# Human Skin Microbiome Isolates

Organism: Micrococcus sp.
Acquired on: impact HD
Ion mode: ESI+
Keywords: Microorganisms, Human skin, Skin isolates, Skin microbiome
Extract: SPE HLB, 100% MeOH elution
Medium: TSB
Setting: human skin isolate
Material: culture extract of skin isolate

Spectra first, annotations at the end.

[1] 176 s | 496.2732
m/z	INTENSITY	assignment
70.032	468
86.066	92
115.060	49
120.055	104	C6H6N3+
127.061	47	C4H7N4O+
129.077	69	C4H9N4O+
136.051	91
155.059	103
156.116	51
169.041	89
169.113	77	C9H14FN2+
183.057	233
183.130	999
184.133	165
197.110	54	C7H15F2N2O2+
211.127	118
215.122	62	C15H16F+
229.139	56
231.155	44
238.103	134
244.115	45	C12H16F2NO2+
263.126	129	C13H17N3O3+•
266.101	930	C11H14N4O4+•
267.103	164
328.212	45	C18H26N5O+ (loss of C6H10F2O3)
351.194	881	C21H25N3O2+•
352.196	186
379.192	77	C22H24FN4O+ (loss of C2H12FNO3)
[2] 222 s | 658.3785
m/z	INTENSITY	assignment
70.032	117
86.066	92
120.055	108	C6H6N3+
169.112	83
183.131	95	C7H17F2N2O+
189.068	47
195.095	46	C10H15N2S+
197.111	67	C10H17N2S+
211.127	106
217.117	85	C10H18FN2S+
229.139	161
245.099	999	C15H17OS+
246.104	124
308.184	61	C18H27FNS+
342.173	230	C18H21FN5O+
343.176	53
358.205	48	C19H28N5S+
360.183	97
427.267	94
455.261	182	C26H33F2N4O+
456.263	63
472.289	106
486.269	61	C26H37FN5OS+ (loss of C10H14F2)
555.329	84	C32H42F3N4O+ (loss of C4H9NS)
583.322	320
584.327	160	C34H45F3N3S+ (loss of C2H6N2O)
638.355	54
650.386	48
[3] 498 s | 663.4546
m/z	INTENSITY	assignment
194.986	38
283.252	43
307.100	33
311.285	44
383.134	112
384.136	39
439.201	326
440.202	94
495.264	999
496.268	384
497.267	91
551.327	680	C34H48O4P+ (loss of C8H16)
552.330	355
553.331	35
607.390	357	C38H56O4P+ (loss of C4H8)
608.394	152
609.388	32
663.460	140	C42H64O4P+ (precursor)
[4] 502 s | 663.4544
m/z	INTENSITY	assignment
383.135	93
439.199	328
440.203	100
495.263	999
496.267	317
497.270	45
551.328	590	C34H48O4P+ (loss of C8H16)
552.330	234
553.331	42
607.391	345	C38H56O4P+ (loss of C4H8)
608.394	174
609.394	32
663.452	91	C42H64O4P+ (precursor)
[5] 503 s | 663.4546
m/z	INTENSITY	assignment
383.135	86
439.197	291
440.203	76
495.263	999
496.267	321
497.268	53
551.328	553	C34H48O4P+ (loss of C8H16)
552.329	233
553.334	38
607.391	294	C38H56O4P+ (loss of C4H8)
608.394	144
663.453	105	C42H64O4P+ (precursor)

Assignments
1 (496.2732): Best formula C24H35F2N5O4 as [M+H]+; not identified further.
2 (658.3785): Level 4: C36H50F3N5OS | [M+H]+.
3 (663.4546): Putatively Tris(2,4-di-tert-butylphenyl)phosphate (C42H63O4P, [M+H]+): CC(C)(C)c1ccc(OP(=O)(Oc2ccc(C(C)(C)C)cc2C(C)(C)C)Oc2ccc(C(C)(C)C)cc2C(C)(C)C)c(C(C)(C)C)c1
4 (663.4544): Level 2: Tris(2,4-di-tert-butylphenyl)phosphate | C42H63O4P | [M+H]+ | CC(C)(C)c1ccc(OP(=O)(Oc2ccc(C(C)(C)C)cc2C(C)(C)C)Oc2ccc(C(C)(C)C)cc2C(C)(C)C)c(C(C)(C)C)c1
5 (663.4546): Tris(2,4-di-tert-butylphenyl)phosphate, C42H63O4P, [M+H]+, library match (level 2). SMILES CC(C)(C)c1ccc(OP(=O)(Oc2ccc(C(C)(C)C)cc2C(C)(C)C)Oc2ccc(C(C)(C)C)cc2C(C)(C)C)c(C(C)(C)C)c1
